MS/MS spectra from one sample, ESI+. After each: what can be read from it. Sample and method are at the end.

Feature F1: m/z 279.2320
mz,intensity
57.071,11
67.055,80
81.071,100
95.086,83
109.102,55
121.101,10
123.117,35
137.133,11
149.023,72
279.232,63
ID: The ion is C18H31O2+. Likely class: Fatty Acyls. (p = 1.00). Energy setting: 27.5.
Peak formulas, by exact mass: m/z 57.071 C4H9+; m/z 67.055 C5H7+; m/z 81.071 C6H9+ loss of C12H22O2; m/z 95.086 C7H11+ loss of C11H20O2; m/z 109.102 C8H13+ loss of C10H18O2; m/z 121.101 C9H13+ loss of C9H18O2; m/z 123.117 C9H15+ loss of C9H16O2; m/z 137.133 C10H17+ loss of C8H14O2; m/z 279.232 C18H31O2+ (precursor)

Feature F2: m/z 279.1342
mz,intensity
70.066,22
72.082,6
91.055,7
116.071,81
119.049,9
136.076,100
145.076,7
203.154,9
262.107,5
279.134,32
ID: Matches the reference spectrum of tyrosyl-proline. Formula C14H18N2O4, ion [M+H]+, structure NC(Cc1ccc(O)cc1)C(=O)N1CCCC1C(=O)O. Compound class: Organic acids and derivatives > Carboxylic acids and derivatives. Energy setting: 27.5.
Peak formulas, by exact mass: m/z 70.066 C4H8N+ pyrrolinium (proline/pyrrolidine immonium); m/z 91.055 C7H7+ benzyl/tropylium; m/z 116.071 C5H10NO2+ (*N1CCCC1C(=O)O); m/z 119.049 C8H7O+ loss of C6H12N2O3; m/z 136.076 C8H10NO+ tyrosine immonium; m/z 279.134 C14H19N2O4+ (precursor)

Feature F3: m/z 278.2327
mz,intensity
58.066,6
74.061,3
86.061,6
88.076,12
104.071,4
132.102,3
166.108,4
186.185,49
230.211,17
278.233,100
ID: The ion is C14H32NO4+. Likely class: Organonitrogen compounds. (p = 0.97). Energy setting: 27.5.
Peak formulas, by exact mass: m/z 58.066 C3H8N+; m/z 74.061 C3H8NO+; m/z 86.061 C4H8NO+ loss of C10H24O3; m/z 88.076 C4H10NO+ loss of C10H22O3; m/z 104.071 C4H10NO2+ loss of C10H22O2; m/z 132.102 C6H14NO2+ loss of C8H18O2; m/z 166.108 C6H16NO4+ loss of C8H16; m/z 186.185 C11H24NO+ loss of C3H8O3; m/z 230.211 C13H28NO2+ loss of CH4O2; m/z 278.233 C14H32NO4+ (precursor)

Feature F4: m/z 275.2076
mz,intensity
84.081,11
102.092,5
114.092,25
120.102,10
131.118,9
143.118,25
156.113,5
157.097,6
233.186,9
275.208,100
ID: Likely formula C12H26N4O3 ([M+H]+, ion C12H27N4O3+). Likely class: Carboxylic acids and derivatives. (p = 0.96). Energy setting: 27.5.
Peak formulas, by exact mass: m/z 84.081 C5H10N+ loss of C7H17N3O3; m/z 102.092 C5H12NO+ loss of C7H15N3O2; m/z 114.092 C6H12NO+ loss of C6H15N3O2; m/z 120.102 C5H14NO2+ loss of C7H13N3O; m/z 131.118 C6H15N2O+ loss of C6H12N2O2; m/z 143.118 C7H15N2O+ loss of C5H12N2O2; m/z 156.113 C7H14N3O+ loss of C5H13NO2; m/z 157.097 C7H13N2O2+ loss of C5H14N2O; m/z 233.186 C11H25N2O3+ loss of CH2N2; m/z 275.208 C12H27N4O3+ (precursor)
Possible structures for C12H26N4O3 [M+H]+ (probability): CC(=O)NCCCCNC(=N)NCC(O)C(C)(C)O (in silico), p=0.18; something else, p=0.82

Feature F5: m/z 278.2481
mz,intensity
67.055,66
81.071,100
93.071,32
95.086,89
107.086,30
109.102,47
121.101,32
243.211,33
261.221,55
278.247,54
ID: The ion is C18H32NO+. Likely class: Fatty Acyls. (p = 0.98). Energy setting: 27.5.
Peak formulas, by exact mass: m/z 67.055 C5H7+; m/z 81.071 C6H9+ loss of C12H23NO; m/z 93.071 C7H9+ loss of C11H23NO; m/z 95.086 C7H11+ loss of C11H21NO; m/z 107.086 C8H11+ loss of C10H21NO; m/z 109.102 C8H13+ loss of C10H19NO; m/z 121.101 C9H13+ loss of C9H19NO; m/z 243.211 C18H27+ loss of H2O + NH3; m/z 261.221 C18H29O+ loss of NH3; m/z 278.247 C18H32NO+ (precursor)

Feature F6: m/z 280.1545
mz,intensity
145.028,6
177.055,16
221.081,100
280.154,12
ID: The ion is C15H22NO4+. Likely class: Cinnamic acids and derivatives. (p = 1.00). Energy setting: 27.5.
Peak formulas, by exact mass: m/z 145.028 C9H5O2+ loss of C6H17NO2; m/z 177.055 C10H9O3+ loss of C5H13NO; m/z 221.081 C12H13O4+ loss of C3H9N; m/z 280.154 C15H22NO4+ (precursor)

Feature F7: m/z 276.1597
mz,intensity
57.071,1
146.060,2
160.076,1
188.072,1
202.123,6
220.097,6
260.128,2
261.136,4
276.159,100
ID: Likely formula C16H21NO3 ([M+H]+, ion C16H22NO3+). (p = 0.94). Energy setting: 27.5.
Peak formulas, by exact mass: m/z 57.071 C4H9+; m/z 146.060 C9H8NO+ loss of C7H14O2; m/z 160.076 C10H10NO+ loss of C6H12O2; m/z 188.072 C11H10NO2+ loss of C5H12O; m/z 202.123 C13H16NO+ loss of C3H6O2; m/z 220.097 C12H14NO3+ loss of C4H8; m/z 260.128 C15H18NO3+ loss of CH4; m/z 261.136 C15H19NO3+•; m/z 276.159 C16H22NO3+ (precursor)

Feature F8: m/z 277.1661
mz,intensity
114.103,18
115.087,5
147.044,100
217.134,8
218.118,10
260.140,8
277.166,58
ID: Level 2: Coumaroyl agmatine | C14H20N4O2 | [M+H]+ | NC(N)=NCCCCNC(=O)C=Cc1ccc(O)cc1. (Cinnamic acids and derivatives). Energy setting: 27.5.
Peak formulas, by exact mass: m/z 114.103 C5H12N3+ (*CCCCN=C(N)N); m/z 115.087 C5H11N2O+ loss of C9H10N2O; m/z 147.044 C9H7O2+ coumaroyl acylium; m/z 217.134 C13H17N2O+ loss of CH4N2O; m/z 218.118 C13H16NO2+ (*CCCCNC(=O)C=Cc1ccc(O)cc1); m/z 260.140 C14H18N3O2+ loss of NH3; m/z 277.166 C14H21N4O2+ (precursor)

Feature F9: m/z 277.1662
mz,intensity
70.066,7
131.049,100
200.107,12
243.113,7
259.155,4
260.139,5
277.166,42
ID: Likely formula C14H20N4O2 ([M+H]+, ion C14H21N4O2+). Likely class: Cinnamic acids and derivatives. (p = 0.93). Energy setting: 27.5.
Peak formulas, by exact mass: m/z 70.066 C4H8N+; m/z 131.049 C9H7O+ loss of C5H14N4O; m/z 200.107 C13H14NO+ loss of CH7N3O; m/z 259.155 C14H19N4O+ loss of H2O; m/z 277.166 C14H21N4O2+ (precursor)

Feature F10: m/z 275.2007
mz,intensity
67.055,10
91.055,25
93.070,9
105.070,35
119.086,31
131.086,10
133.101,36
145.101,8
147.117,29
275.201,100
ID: The ion is C18H27O2+. Likely class: Fatty Acyls. (p = 1.00). Energy setting: 27.5.
Peak formulas, by exact mass: m/z 67.055 C5H7+; m/z 91.055 C7H7+ loss of C11H20O2; m/z 93.070 C7H9+ loss of C11H18O2; m/z 105.070 C8H9+ loss of C10H18O2; m/z 119.086 C9H11+ loss of C9H16O2; m/z 131.086 C10H11+ loss of C8H16O2; m/z 133.101 C10H13+ loss of C8H14O2; m/z 145.101 C11H13+ loss of C7H14O2; m/z 147.117 C11H15+ loss of C7H12O2; m/z 275.201 C18H27O2+ (precursor)

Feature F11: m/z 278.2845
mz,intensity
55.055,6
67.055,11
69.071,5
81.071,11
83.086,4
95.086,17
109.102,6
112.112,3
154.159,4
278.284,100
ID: Likely formula C19H35N ([M+H]+, ion C19H36N+). (p = 0.95). Energy setting: 27.5.
Peak formulas, by exact mass: m/z 55.055 C4H7+; m/z 67.055 C5H7+; m/z 69.071 C5H9+; m/z 81.071 C6H9+ loss of C13H27N; m/z 83.086 C6H11+ loss of C13H25N; m/z 95.086 C7H11+ loss of C12H25N; m/z 109.102 C8H13+ loss of C11H23N; m/z 112.112 C7H14N+ loss of C12H22; m/z 154.159 C10H20N+ loss of C9H16; m/z 278.284 C19H36N+ (precursor)
Possible structures for C19H35N [M+H]+ (probability): 277D 2,5-Pyrrolidine trans, C=CCCCCCCCC1CCC(CCCCC=C)N1, p=0.30; C=CCCCCCCCC1CCC2CCCCC(C)N12, p=0.09; Perhexiline, C1CCC(C(CC2CCCCN2)C2CCCCC2)CC1, p=0.06; something else, p=0.55

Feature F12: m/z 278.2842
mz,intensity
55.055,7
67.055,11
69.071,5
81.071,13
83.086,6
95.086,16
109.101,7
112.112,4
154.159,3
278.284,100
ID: Likely formula C19H35N ([M+H]+, ion C19H36N+). (p = 0.95). Energy setting: 27.5.
Peak formulas, by exact mass: m/z 55.055 C4H7+; m/z 67.055 C5H7+; m/z 69.071 C5H9+; m/z 81.071 C6H9+ loss of C13H27N; m/z 83.086 C6H11+ loss of C13H25N; m/z 95.086 C7H11+ loss of C12H25N; m/z 109.101 C8H13+ loss of C11H23N; m/z 112.112 C7H14N+ loss of C12H22; m/z 154.159 C10H20N+ loss of C9H16; m/z 278.284 C19H36N+ (precursor)
Possible structures for C19H35N [M+H]+ (probability): 277D 2,5-Pyrrolidine trans, C=CCCCCCCCC1CCC(CCCCC=C)N1, p=0.30; C=CCCCCCCCC1CCC2CCCCC(C)N12, p=0.09; Perhexiline, C1CCC(C(CC2CCCCN2)C2CCCCC2)CC1, p=0.06; something else, p=0.55

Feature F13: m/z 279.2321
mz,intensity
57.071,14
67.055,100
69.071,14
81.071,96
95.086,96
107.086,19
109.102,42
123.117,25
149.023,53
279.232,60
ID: The ion is C18H31O2+. Likely class: Fatty Acyls. (p = 1.00). Energy setting: 27.5.
Peak formulas, by exact mass: m/z 57.071 C4H9+; m/z 67.055 C5H7+; m/z 69.071 C5H9+; m/z 81.071 C6H9+ loss of C12H22O2; m/z 95.086 C7H11+ loss of C11H20O2; m/z 107.086 C8H11+ loss of C10H20O2; m/z 109.102 C8H13+ loss of C10H18O2; m/z 123.117 C9H15+ loss of C9H16O2; m/z 279.232 C18H31O2+ (precursor)

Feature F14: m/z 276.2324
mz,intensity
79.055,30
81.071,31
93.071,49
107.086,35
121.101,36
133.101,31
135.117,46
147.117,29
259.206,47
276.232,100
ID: The ion is C18H30NO+. (p = 0.97). Energy setting: 27.5.
Peak formulas, by exact mass: m/z 79.055 C6H7+ loss of C12H23NO; m/z 81.071 C6H9+ loss of C12H21NO; m/z 93.071 C7H9+ loss of C11H21NO; m/z 107.086 C8H11+ loss of C10H19NO; m/z 121.101 C9H13+ loss of C9H17NO; m/z 133.101 C10H13+ loss of C8H17NO; m/z 135.117 C10H15+ loss of C8H15NO; m/z 147.117 C11H15+ loss of C7H15NO; m/z 259.206 C18H27O+ loss of NH3; m/z 276.232 C18H30NO+ (precursor)

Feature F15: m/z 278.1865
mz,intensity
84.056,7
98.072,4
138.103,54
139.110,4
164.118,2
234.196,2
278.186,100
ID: Likely formula C15H23N3O2 ([M+H]+, ion C15H24N3O2+). (p = 0.77). Energy setting: 27.5.
Peak formulas, by exact mass: m/z 84.056 C3H6N3+ loss of C12H18O2; m/z 98.072 C4H8N3+ loss of C11H16O2; m/z 138.103 C7H12N3+ loss of C8H12O2; m/z 164.118 C9H14N3+ loss of C6H10O2; m/z 234.196 C14H24N3+ loss of CO2; m/z 278.186 C15H24N3O2+ (precursor)

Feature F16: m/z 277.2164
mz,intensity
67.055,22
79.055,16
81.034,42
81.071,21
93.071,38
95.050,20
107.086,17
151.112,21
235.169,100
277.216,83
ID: The ion is C18H29O2+. (p = 1.00). Energy setting: 27.5.
Peak formulas, by exact mass: m/z 67.055 C5H7+; m/z 79.055 C6H7+ loss of C12H22O2; m/z 81.034 C5H5O+ loss of C13H24O; m/z 81.071 C6H9+ loss of C12H20O2; m/z 93.071 C7H9+ loss of C11H20O2; m/z 95.050 C6H7O+ loss of C12H22O; m/z 107.086 C8H11+ loss of C10H18O2; m/z 151.112 C10H15O+ loss of C8H14O; m/z 235.169 C15H23O2+ loss of C3H6; m/z 277.216 C18H29O2+ (precursor)

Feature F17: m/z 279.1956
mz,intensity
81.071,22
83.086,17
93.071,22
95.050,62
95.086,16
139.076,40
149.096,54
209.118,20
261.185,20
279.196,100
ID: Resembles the [M+H-H2O]+ spectrum of FA 18:3;O2 (m/z 293.2111); the precursor differs by -CH2. 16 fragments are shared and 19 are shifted. That gives C17H27O3+. The scaffold is a hypothesis. Energy setting: 27.5.
Peak formulas, by exact mass: m/z 81.071 C6H9+ loss of C11H18O3; m/z 83.086 C6H11+ loss of C11H16O3; m/z 93.071 C7H9+ loss of C10H18O3; m/z 95.050 C6H7O+ loss of C11H20O2; m/z 95.086 C7H11+ loss of C10H16O3; m/z 139.076 C8H11O2+ loss of C9H16O; m/z 149.096 C10H13O+ loss of C7H14O2; m/z 209.118 C12H17O3+ loss of C5H10; m/z 261.185 C17H25O2+ loss of H2O; m/z 279.196 C17H27O3+ (precursor)

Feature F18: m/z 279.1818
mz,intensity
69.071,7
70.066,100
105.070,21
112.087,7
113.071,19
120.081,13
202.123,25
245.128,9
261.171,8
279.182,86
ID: The ion is C14H23N4O2+. (p = 0.94). Energy setting: 27.5.
Peak formulas, by exact mass: m/z 69.071 C5H9+; m/z 70.066 C4H8N+; m/z 105.070 C8H9+ loss of C6H14N4O2; m/z 112.087 C5H10N3+ loss of C9H13NO2; m/z 113.071 C5H9N2O+ loss of C9H14N2O; m/z 120.081 C8H10N+ loss of C6H13N3O2; m/z 202.123 C13H16NO+ loss of CH7N3O; m/z 261.171 C14H21N4O+ loss of H2O; m/z 279.182 C14H23N4O2+ (precursor)

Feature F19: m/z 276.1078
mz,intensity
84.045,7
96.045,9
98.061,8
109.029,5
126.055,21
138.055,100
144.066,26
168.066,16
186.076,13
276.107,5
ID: The ion is C11H18NO7+. Likely class: Organooxygen compounds. (p = 1.00). Energy setting: 27.5.
Peak formulas, by exact mass: m/z 84.045 C4H6NO+ loss of C7H12O6; m/z 96.045 C5H6NO+ loss of C6H12O6; m/z 98.061 C5H8NO+ loss of C6H10O6; m/z 109.029 C6H5O2+ loss of C5H13NO5; m/z 126.055 C6H8NO2+ loss of C5H10O5; m/z 138.055 C7H8NO2+ loss of C4H10O5; m/z 144.066 C6H10NO3+ loss of C5H8O4; m/z 168.066 C8H10NO3+ loss of C3H8O4; m/z 186.076 C8H12NO4+ loss of C3H6O3; m/z 276.107 C11H18NO7+ (precursor)

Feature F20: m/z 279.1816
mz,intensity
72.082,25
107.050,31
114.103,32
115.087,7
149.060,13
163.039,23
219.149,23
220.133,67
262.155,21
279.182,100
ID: Likely formula C14H22N4O2 ([M+H]+, ion C14H23N4O2+). (p = 0.94). Energy setting: 27.5.
Peak formulas, by exact mass: m/z 72.082 C4H10N+; m/z 107.050 C7H7O+ loss of C7H16N4O; m/z 114.103 C5H12N3+ loss of C9H11NO2; m/z 115.087 C5H11N2O+ loss of C9H12N2O; m/z 149.060 C9H9O2+ loss of C5H14N4; m/z 163.039 C7H5N3O2+•; m/z 219.149 C13H19N2O+ loss of CH4N2O; m/z 220.133 C13H18NO2+ loss of CH5N3; m/z 262.155 C14H20N3O2+ loss of NH3; m/z 279.182 C14H23N4O2+ (precursor)
Possible structures for C14H22N4O2 [M+H]+ (probability): N=C(N)NCCCCNC(=O)CCc1ccc(O)cc1 (in silico), p=0.22; something else, p=0.78

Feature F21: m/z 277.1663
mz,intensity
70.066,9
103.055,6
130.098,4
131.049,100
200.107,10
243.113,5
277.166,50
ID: Likely formula C14H20N4O2 ([M+H]+, ion C14H21N4O2+). Likely class: Cinnamic acids and derivatives. (p = 0.93). Energy setting: 27.5.
Peak formulas, by exact mass: m/z 70.066 C4H8N+; m/z 103.055 C8H7+ loss of C6H14N4O2; m/z 130.098 C5H12N3O+ loss of C9H9NO; m/z 131.049 C9H7O+ loss of C5H14N4O; m/z 200.107 C13H14NO+ loss of CH7N3O; m/z 277.166 C14H21N4O2+ (precursor)

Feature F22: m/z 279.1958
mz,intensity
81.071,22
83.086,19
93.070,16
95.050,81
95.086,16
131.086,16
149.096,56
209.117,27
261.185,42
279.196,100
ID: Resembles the [M+H-H2O]+ spectrum of FA 18:3;O2 (m/z 293.2111); the precursor differs by -CH2. (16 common, 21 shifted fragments) That gives C17H27O3+. Treat the relationship as a lead only. Energy setting: 27.5.
Peak formulas, by exact mass: m/z 81.071 C6H9+ loss of C11H18O3; m/z 83.086 C6H11+ loss of C11H16O3; m/z 93.070 C7H9+ loss of C10H18O3; m/z 95.050 C6H7O+ loss of C11H20O2; m/z 95.086 C7H11+ loss of C10H16O3; m/z 131.086 C10H11+ loss of C7H16O3; m/z 149.096 C10H13O+ loss of C7H14O2; m/z 209.117 C12H17O3+ loss of C5H10; m/z 261.185 C17H25O2+ loss of H2O; m/z 279.196 C17H27O3+ (precursor)

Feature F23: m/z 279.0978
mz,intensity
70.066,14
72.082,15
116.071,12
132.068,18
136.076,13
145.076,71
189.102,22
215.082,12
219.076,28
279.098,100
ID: Likely formula C13H14N2O5 ([M+H]+, ion C13H15N2O5+). (p = 0.92). Energy setting: 27.5.
Peak formulas, by exact mass: m/z 70.066 C4H8N+; m/z 72.082 C4H10N+; m/z 116.071 C5H10NO2+ loss of C8H5NO3; m/z 132.068 C8H8N2+•; m/z 136.076 C8H10NO+ loss of C5H5NO4; m/z 145.076 C9H9N2+ loss of C4H6O5; m/z 189.102 C11H13N2O+ loss of C2H2O4; m/z 215.082 C12H11N2O2+ loss of CH2O2 + H2O; m/z 219.076 C11H11N2O3+ loss of C2H4O2; m/z 279.098 C13H15N2O5+ (precursor)

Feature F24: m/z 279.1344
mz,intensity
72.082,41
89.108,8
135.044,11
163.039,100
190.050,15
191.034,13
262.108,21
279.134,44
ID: Likely formula C14H18N2O4 ([M+H]+, ion C14H19N2O4+). (p = 0.92). Energy setting: 27.5.
Peak formulas, by exact mass: m/z 72.082 C4H10N+; m/z 89.108 C4H13N2+ loss of C10H6O4; m/z 135.044 C8H7O2+ loss of C6H12N2O2; m/z 163.039 C9H7O3+ loss of C5H12N2O; m/z 190.050 C10H8NO3+ loss of C4H11NO; m/z 191.034 C10H7O4+ loss of C4H12N2; m/z 262.108 C14H16NO4+ loss of NH3; m/z 279.134 C14H19N2O4+ (precursor)

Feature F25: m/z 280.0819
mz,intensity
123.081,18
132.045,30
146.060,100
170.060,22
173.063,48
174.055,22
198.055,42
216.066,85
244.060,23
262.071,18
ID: Likely formula C13H13NO6 ([M+H]+, ion C13H14NO6+). (p = 0.93). Energy setting: 27.5.
Peak formulas, by exact mass: m/z 123.081 C8H11O+ loss of C5H3NO5; m/z 132.045 C8H6NO+ loss of C5H8O5; m/z 146.060 C9H8NO+ loss of C4H6O5; m/z 170.060 C11H8NO+ loss of C2H6O5; m/z 174.055 C10H8NO2+ loss of C3H6O4; m/z 198.055 C12H8NO2+ loss of CH6O4; m/z 216.066 C12H10NO3+ loss of CH2O2 + H2O; m/z 244.060 C13H10NO4+ loss of 2 H2O; m/z 262.071 C13H12NO5+ loss of H2O
Possible structures for C13H13NO6 [M+H]+ (probability): 2-(1-hydroxy-3-oxo-1H-isoindol-2-yl)pentanedioic acid, O=C(O)CCC(C(=O)O)N1C(=O)c2ccccc2C1O, p=0.10; something else, p=0.90

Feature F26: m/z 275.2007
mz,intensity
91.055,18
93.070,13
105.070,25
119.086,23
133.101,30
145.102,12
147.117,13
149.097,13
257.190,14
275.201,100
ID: The ion is C18H27O2+. Likely class: Fatty Acyls. (p = 1.00). Energy setting: 27.5.
Peak formulas, by exact mass: m/z 91.055 C7H7+ loss of C11H20O2; m/z 93.070 C7H9+ loss of C11H18O2; m/z 105.070 C8H9+ loss of C10H18O2; m/z 119.086 C9H11+ loss of C9H16O2; m/z 133.101 C10H13+ loss of C8H14O2; m/z 145.102 C11H13+ loss of C7H14O2; m/z 147.117 C11H15+ loss of C7H12O2; m/z 149.097 C10H13O+ loss of C8H14O; m/z 257.190 C18H25O+ loss of H2O; m/z 275.201 C18H27O2+ (precursor)

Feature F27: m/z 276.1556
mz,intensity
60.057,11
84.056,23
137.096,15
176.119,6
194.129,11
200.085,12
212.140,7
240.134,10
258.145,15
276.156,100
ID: Ion formula probably C11H22N3O5+. (p = 0.84). Energy setting: 27.5.
Peak formulas, by exact mass: m/z 84.056 C3H6N3+ loss of C8H16O5; m/z 137.096 C9H13O+ loss of C2H9N3O4; m/z 176.119 C10H14N3+ loss of CH8O5; m/z 194.129 C10H16N3O+ loss of CH6O4; m/z 212.140 C10H18N3O2+ loss of CH2O2 + H2O; m/z 240.134 C11H18N3O3+ loss of 2 H2O; m/z 258.145 C11H20N3O4+ loss of H2O; m/z 276.156 C11H22N3O5+ (precursor)

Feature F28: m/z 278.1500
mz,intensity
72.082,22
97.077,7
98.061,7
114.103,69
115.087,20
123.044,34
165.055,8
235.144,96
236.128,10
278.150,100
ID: Likely formula C14H19N3O3 ([M+H]+, ion C14H20N3O3+). (p = 0.86). Energy setting: 27.5.
Peak formulas, by exact mass: m/z 72.082 C4H10N+; m/z 97.077 C5H9N2+ loss of C9H11NO3; m/z 98.061 C5H8NO+ loss of C9H12N2O2; m/z 114.103 C5H12N3+ loss of C9H8O3; m/z 115.087 C5H11N2O+ loss of C9H9NO2; m/z 123.044 C7H7O2+ loss of C7H13N3O; m/z 165.055 C9H9O3+ loss of C5H11N3; m/z 235.144 C13H19N2O2+ loss of HNCO; m/z 236.128 C13H18NO3+ loss of CH2N2; m/z 278.150 C14H20N3O3+ (precursor)

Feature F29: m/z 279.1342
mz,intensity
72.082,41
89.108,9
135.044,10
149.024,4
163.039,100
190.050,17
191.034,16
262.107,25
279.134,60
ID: Likely formula C14H18N2O4 ([M+H]+, ion C14H19N2O4+). (p = 0.92). Energy setting: 27.5.
Peak formulas, by exact mass: m/z 72.082 C4H10N+; m/z 89.108 C4H13N2+ loss of C10H6O4; m/z 135.044 C8H7O2+ loss of C6H12N2O2; m/z 149.024 C8H5O3+ loss of C6H14N2O; m/z 163.039 C9H7O3+ loss of C5H12N2O; m/z 190.050 C10H8NO3+ loss of C4H11NO; m/z 191.034 C10H7O4+ loss of C4H12N2; m/z 262.107 C14H16NO4+ loss of NH3; m/z 279.134 C14H19N2O4+ (precursor)

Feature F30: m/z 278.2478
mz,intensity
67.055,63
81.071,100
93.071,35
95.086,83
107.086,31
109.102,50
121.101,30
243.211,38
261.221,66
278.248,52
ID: The ion is C18H32NO+. Likely class: Fatty Acyls. (p = 0.98). Energy setting: 27.5.
Peak formulas, by exact mass: m/z 67.055 C5H7+; m/z 81.071 C6H9+ loss of C12H23NO; m/z 93.071 C7H9+ loss of C11H23NO; m/z 95.086 C7H11+ loss of C11H21NO; m/z 107.086 C8H11+ loss of C10H21NO; m/z 109.102 C8H13+ loss of C10H19NO; m/z 121.101 C9H13+ loss of C9H19NO; m/z 243.211 C18H27+ loss of H2O + NH3; m/z 261.221 C18H29O+ loss of NH3; m/z 278.248 C18H32NO+ (precursor)

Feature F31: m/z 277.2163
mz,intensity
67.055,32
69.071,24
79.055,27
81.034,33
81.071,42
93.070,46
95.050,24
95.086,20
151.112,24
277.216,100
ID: The ion is C18H29O2+. (p = 1.00). Energy setting: 27.5.
Peak formulas, by exact mass: m/z 67.055 C5H7+; m/z 69.071 C5H9+; m/z 79.055 C6H7+ loss of C12H22O2; m/z 81.034 C5H5O+ loss of C13H24O; m/z 81.071 C6H9+ loss of C12H20O2; m/z 93.070 C7H9+ loss of C11H20O2; m/z 95.050 C6H7O+ loss of C12H22O; m/z 95.086 C7H11+ loss of C11H18O2; m/z 151.112 C10H15O+ loss of C8H14O; m/z 277.216 C18H29O2+ (precursor)

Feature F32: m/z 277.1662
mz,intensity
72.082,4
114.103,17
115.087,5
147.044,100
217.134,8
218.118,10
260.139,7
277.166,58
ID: Coumaroyl agmatine, C14H20N4O2, [M+H]+, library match (level 2). SMILES O=C(C=Cc1ccc(O)cc1)NCCCCN=C(N)N. Belongs to Phenylpropanoids and polyketides / Cinnamic acids and derivatives. Energy setting: 27.5.
Peak formulas, by exact mass: m/z 72.082 C4H10N+; m/z 114.103 C5H12N3+ (*CCCCN=C(N)N); m/z 115.087 C5H11N2O+ loss of C9H10N2O; m/z 147.044 C9H7O2+ coumaroyl acylium; m/z 217.134 C13H17N2O+ loss of CH4N2O; m/z 218.118 C13H16NO2+ (*CCCCNC(=O)C=Cc1ccc(O)cc1); m/z 260.139 C14H18N3O2+ loss of NH3; m/z 277.166 C14H21N4O2+ (precursor)

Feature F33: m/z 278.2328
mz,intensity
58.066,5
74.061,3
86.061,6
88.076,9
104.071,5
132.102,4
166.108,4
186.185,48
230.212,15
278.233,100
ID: The ion is C14H32NO4+. Likely class: Organonitrogen compounds. (p = 0.97). Energy setting: 27.5.
Peak formulas, by exact mass: m/z 58.066 C3H8N+; m/z 74.061 C3H8NO+; m/z 86.061 C4H8NO+ loss of C10H24O3; m/z 88.076 C4H10NO+ loss of C10H22O3; m/z 104.071 C4H10NO2+ loss of C10H22O2; m/z 132.102 C6H14NO2+ loss of C8H18O2; m/z 166.108 C6H16NO4+ loss of C8H16; m/z 186.185 C11H24NO+ loss of C3H8O3; m/z 230.212 C13H28NO2+ loss of CH4O2; m/z 278.233 C14H32NO4+ (precursor)

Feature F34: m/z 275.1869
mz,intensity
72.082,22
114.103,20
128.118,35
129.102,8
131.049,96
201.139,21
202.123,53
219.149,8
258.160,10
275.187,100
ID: Likely formula C15H22N4O ([M+H]+, ion C15H23N4O+). Likely class: Cinnamic acids and derivatives. (p = 0.92). Energy setting: 27.5.
Peak formulas, by exact mass: m/z 72.082 C4H10N+; m/z 114.103 C5H12N3+ loss of C10H11NO; m/z 128.118 C6H14N3+ loss of C9H9NO; m/z 129.102 C6H13N2O+ loss of C9H10N2; m/z 131.049 C9H7O+ loss of C6H16N4; m/z 201.139 C13H17N2+ loss of C2H6N2O; m/z 202.123 C13H16NO+ loss of C2H7N3; m/z 219.149 C13H19N2O+ loss of C2H4N2; m/z 258.160 C15H20N3O+ loss of NH3; m/z 275.187 C15H23N4O+ (precursor)
Possible structures for C15H22N4O [M+H]+ (probability): CNC(=N)NCCCCNC(=O)C=Cc1ccccc1 (in silico), p=0.19; something else, p=0.81

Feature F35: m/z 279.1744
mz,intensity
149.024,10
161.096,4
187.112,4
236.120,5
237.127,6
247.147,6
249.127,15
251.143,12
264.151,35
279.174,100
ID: The ion is C20H23O+. (p = 0.97). Energy setting: 27.5.
Peak formulas, by exact mass: m/z 161.096 C11H13O+ loss of C9H10; m/z 187.112 C13H15O+ loss of C7H8; m/z 236.120 C17H16O+•; m/z 237.127 C17H17O+ loss of C3H6; m/z 249.127 C18H17O+ loss of C2H6; m/z 251.143 C18H19O+ loss of C2H4; m/z 264.151 C19H20O+•; m/z 279.174 C20H23O+ (precursor)

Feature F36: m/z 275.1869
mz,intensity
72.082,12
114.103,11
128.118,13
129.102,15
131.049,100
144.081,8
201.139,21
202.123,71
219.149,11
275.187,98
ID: Likely formula C15H22N4O ([M+H]+, ion C15H23N4O+). Likely class: Cinnamic acids and derivatives. (p = 0.92). Energy setting: 27.5.
Peak formulas, by exact mass: m/z 72.082 C4H10N+; m/z 114.103 C5H12N3+ loss of C10H11NO; m/z 128.118 C6H14N3+ loss of C9H9NO; m/z 129.102 C6H13N2O+ loss of C9H10N2; m/z 131.049 C9H7O+ loss of C6H16N4; m/z 144.081 C10H10N+ loss of C5H13N3O; m/z 201.139 C13H17N2+ loss of C2H6N2O; m/z 202.123 C13H16NO+ loss of C2H7N3; m/z 219.149 C13H19N2O+ loss of C2H4N2; m/z 275.187 C15H23N4O+ (precursor)
Possible structures for C15H22N4O [M+H]+ (probability): CNC(=N)NCCCCNC(=O)C=Cc1ccccc1 (in silico), p=0.19; something else, p=0.81

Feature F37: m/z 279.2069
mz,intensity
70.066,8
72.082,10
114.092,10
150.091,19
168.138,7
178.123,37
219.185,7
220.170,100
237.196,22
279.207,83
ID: The ion is C16H27N2O2+. (p = 0.97). Energy setting: 27.5.
Peak formulas, by exact mass: m/z 70.066 C4H8N+; m/z 72.082 C4H10N+; m/z 114.092 C6H12NO+ loss of C10H15NO; m/z 150.091 C9H12NO+ loss of C7H15NO; m/z 168.138 C10H18NO+ loss of C6H9NO; m/z 178.123 C11H16NO+ loss of C5H11NO; m/z 219.185 C14H23N2+ loss of C2H4O2; m/z 220.170 C14H22NO+ loss of C2H5NO; m/z 237.196 C14H25N2O+ loss of C2H2O; m/z 279.207 C16H27N2O2+ (precursor)

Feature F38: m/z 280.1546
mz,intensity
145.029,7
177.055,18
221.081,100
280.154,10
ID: Likely formula C15H22NO4 ([M]+, ion C15H22NO4+). Likely class: Cinnamic acids and derivatives. (p = 0.97). Energy setting: 27.5.
Peak formulas, by exact mass: m/z 145.029 C9H5O2+ loss of C6H17NO2; m/z 177.055 C10H9O3+ loss of C5H13NO; m/z 221.081 C12H13O4+ loss of C3H9N; m/z 280.154 C15H22NO4+ (precursor)
Possible structures for C15H22NO4 [M]+ (probability): Feruloylcholine, COc1cc(C=CC(=O)OCC[N+](C)(C)C)ccc1O, p=0.46; something else, p=0.54

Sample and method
Study organism: Selaginella moellendorffii
Acquired on: Q Exactive
Data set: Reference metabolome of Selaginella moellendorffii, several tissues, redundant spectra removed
